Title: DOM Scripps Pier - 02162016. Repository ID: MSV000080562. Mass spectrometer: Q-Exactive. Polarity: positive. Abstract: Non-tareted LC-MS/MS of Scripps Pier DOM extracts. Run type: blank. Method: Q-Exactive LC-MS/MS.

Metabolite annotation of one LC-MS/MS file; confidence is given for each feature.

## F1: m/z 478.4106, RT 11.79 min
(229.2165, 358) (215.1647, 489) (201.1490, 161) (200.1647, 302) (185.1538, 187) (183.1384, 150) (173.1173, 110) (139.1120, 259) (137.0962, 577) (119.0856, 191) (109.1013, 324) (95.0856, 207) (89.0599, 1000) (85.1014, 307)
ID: The ion is C26H56NO6+. Likely class: Fatty Acyls. Estimated probability 0.96.
Annotated peaks: 229.2165 C14H29O2+; 215.1647 C12H23O3+; 201.1490 C11H21O3+; 200.1647 C11H22NO2+; 185.1538 C11H21O2+; 183.1384 C11H19O2+; 173.1173 C9H17O3+; 139.1120 C9H15O+; 137.0962 C9H13O+; 119.0856 C9H11+; 109.1013 C8H13+; 95.0856 C7H11+; 85.1014 C6H13+

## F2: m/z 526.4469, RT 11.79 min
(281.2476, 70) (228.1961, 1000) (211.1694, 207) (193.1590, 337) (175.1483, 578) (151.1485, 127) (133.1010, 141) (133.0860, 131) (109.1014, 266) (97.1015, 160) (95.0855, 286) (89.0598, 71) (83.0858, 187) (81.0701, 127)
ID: Level 4: C31H60NO5+.
Annotated peaks: 281.2476 C18H33O2+; 228.1961 C13H26NO2+; 211.1694 C13H23O2+; 193.1590 C13H21O+; 175.1483 C13H19+; 151.1485 C11H19+; 133.1010 C10H13+; 109.1014 C8H13+; 97.1015 C7H13+; 95.0855 C7H11+; 83.0858 C6H11+; 81.0701 C6H9+

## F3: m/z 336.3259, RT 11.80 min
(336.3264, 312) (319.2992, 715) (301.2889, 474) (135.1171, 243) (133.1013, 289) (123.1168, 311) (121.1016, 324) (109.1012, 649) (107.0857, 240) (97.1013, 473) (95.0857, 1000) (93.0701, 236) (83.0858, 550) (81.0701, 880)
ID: Likely formula C22H41NO ([M+H]+, ion C22H42NO+). Estimated probability 0.95.
Annotated peaks: 336.3264 precursor; 319.2992 C22H39O+ (loss of NH3); 301.2889 C22H37+ (loss of H2O + NH3); 135.1171 C10H15+; 133.1013 C10H13+; 123.1168 C9H15+; 121.1016 C9H13+; 109.1012 C8H13+; 107.0857 C8H11+; 97.1013 C7H13+; 95.0857 C7H11+; 93.0701 C7H9+; 83.0858 C6H11+; 81.0701 C6H9+

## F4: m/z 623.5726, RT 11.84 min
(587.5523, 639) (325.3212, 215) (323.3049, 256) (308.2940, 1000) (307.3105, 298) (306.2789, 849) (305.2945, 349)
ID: Best ion formula, uncertain: C38H75N2O4+. Estimated probability 0.81.
Annotated peaks: 587.5523 C38H71N2O2+ (loss of 2 H2O); 325.3212 C20H41N2O+; 323.3049 C20H39N2O+; 308.2940 C20H38NO+; 307.3105 C20H39N2+; 306.2789 C20H36NO+; 305.2945 C20H37N2+

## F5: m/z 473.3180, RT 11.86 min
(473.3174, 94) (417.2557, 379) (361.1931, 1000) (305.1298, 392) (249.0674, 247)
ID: Likely formula C29H45O3P ([M+H]+, ion C29H46O3P+). Likely class: Benzene and substituted derivatives. Estimated probability 0.92.
Chance of each structure for C29H45O3P [M+H]+: CC(C)(C)c1ccc(OP(C)(=O)Oc2ccc(C(C)(C)C)cc2C(C)(C)C)c(C(C)(C)C)c1 25%; bis(2,4-ditert-butylphenyl) methyl phosphite, COP(Oc1ccc(C(C)(C)C)cc1C(C)(C)C)Oc1ccc(C(C)(C)C)cc1C(C)(C)C 14%; Cc1cc(C(C)(C)C)c(OP(O)Oc2ccc(C(C)(C)C)cc2C(C)(C)C)c(C(C)(C)C)c1 11%; none of these 50%
Annotated peaks: 473.3174 precursor; 417.2557 C25H38O3P+ (loss of C4H8); 361.1931 C21H30O3P+ (loss of C8H16); 305.1298 C17H22O3P+ (loss of C12H24); 249.0674 C13H14O3P+

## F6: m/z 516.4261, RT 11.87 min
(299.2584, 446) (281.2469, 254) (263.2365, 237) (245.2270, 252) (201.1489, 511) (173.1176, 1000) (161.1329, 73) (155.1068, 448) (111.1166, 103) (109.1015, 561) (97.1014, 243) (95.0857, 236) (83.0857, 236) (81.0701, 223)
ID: Likely formula C29H54O6 ([M+NH4]+, ion C29H58NO6+). Estimated probability 0.91.
Annotated peaks: 299.2584 C18H35O3+; 281.2469 C18H33O2+; 263.2365 C18H31O+; 245.2270 C18H29+; 201.1489 C11H21O3+; 173.1176 C9H17O3+; 161.1329 C12H17+; 155.1068 C9H15O2+; 111.1166 C8H15+; 109.1015 C8H13+; 97.1014 C7H13+; 95.0857 C7H11+; 83.0857 C6H11+; 81.0701 C6H9+

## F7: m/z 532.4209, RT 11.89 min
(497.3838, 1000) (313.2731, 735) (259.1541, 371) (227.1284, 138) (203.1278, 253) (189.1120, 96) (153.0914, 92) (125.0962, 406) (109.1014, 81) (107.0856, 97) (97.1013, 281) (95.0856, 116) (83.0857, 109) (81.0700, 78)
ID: Likely formula C29H54O7 ([M+NH4]+, ion C29H58NO7+). Likely class: Glycerolipids. Estimated probability 1.00.
Chance of each structure for C29H54O7 [M+NH4]+: CCCCCCCCCCCCCCCC(=O)OCC(CO)OC(=O)CCCCCCCC(=O)OC (in silico) 5%; CCCCCCCCCCCCCCCC(=O)OC(CO)COC(=O)CCCCCCCC(=O)OC (in silico) 5%; none of these 90%
Annotated peaks: 497.3838 C29H53O6+ (loss of H2O + NH3); 313.2731 C19H37O3+; 259.1541 C13H23O5+; 227.1284 C12H19O4+; 203.1278 C10H19O4+; 189.1120 C9H17O4+; 153.0914 C9H13O2+; 125.0962 C8H13O+; 109.1014 C8H13+; 107.0856 C8H11+; 97.1013 C7H13+; 95.0856 C7H11+; 83.0857 C6H11+; 81.0700 C6H9+

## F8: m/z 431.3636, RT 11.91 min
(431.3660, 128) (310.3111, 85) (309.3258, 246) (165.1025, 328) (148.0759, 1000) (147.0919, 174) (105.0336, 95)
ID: Likely formula C27H46N2O2 ([M+H]+, ion C27H47N2O2+). Likely class: Benzene and substituted derivatives. Estimated probability 1.00.
Annotated peaks: 431.3660 precursor; 310.3111 C20H40NO+ (loss of C7H7NO); 309.3258 C20H41N2+ (loss of C7H6O2); 165.1025 C9H13N2O+; 148.0759 C9H10NO+; 147.0919 C9H11N2+; 105.0336 C7H5O+

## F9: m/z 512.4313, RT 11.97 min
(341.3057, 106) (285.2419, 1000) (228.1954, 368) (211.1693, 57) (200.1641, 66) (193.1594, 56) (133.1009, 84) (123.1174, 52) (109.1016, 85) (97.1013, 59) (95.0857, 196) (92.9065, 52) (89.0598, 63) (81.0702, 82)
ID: Best ion formula, uncertain: C30H58NO5+. Likely class: Glycerolipids. Estimated probability 0.81.
Annotated peaks: 341.3057 C21H41O3+ (loss of C9H17NO2); 285.2419 C17H33O3+; 228.1954 C13H26NO2+; 211.1693 C13H23O2+; 200.1641 C11H22NO2+; 193.1594 C13H21O+; 133.1009 C10H13+; 123.1174 C9H15+; 109.1016 C8H13+; 97.1013 C7H13+; 95.0857 C7H11+; 81.0702 C6H9+

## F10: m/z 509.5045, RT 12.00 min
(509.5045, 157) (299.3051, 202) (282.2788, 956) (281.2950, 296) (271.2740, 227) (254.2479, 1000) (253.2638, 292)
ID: Likely formula C32H64N2O2 ([M+H]+, ion C32H65N2O2+). Likely class: Fatty Acyls. Estimated probability 0.93.
Chance of each structure for C32H64N2O2 [M+H]+: N-[2-(tetradecanoylamino)ethyl]hexadecanamide, CCCCCCCCCCCCCCCC(=O)NCCNC(=O)CCCCCCCCCCCCC 50%; none of these 50%
Annotated peaks: 509.5045 precursor; 299.3051 C18H39N2O+; 282.2788 C18H36NO+; 281.2950 C18H37N2+; 271.2740 C16H35N2O+; 254.2479 C16H32NO+; 253.2638 C16H33N2+
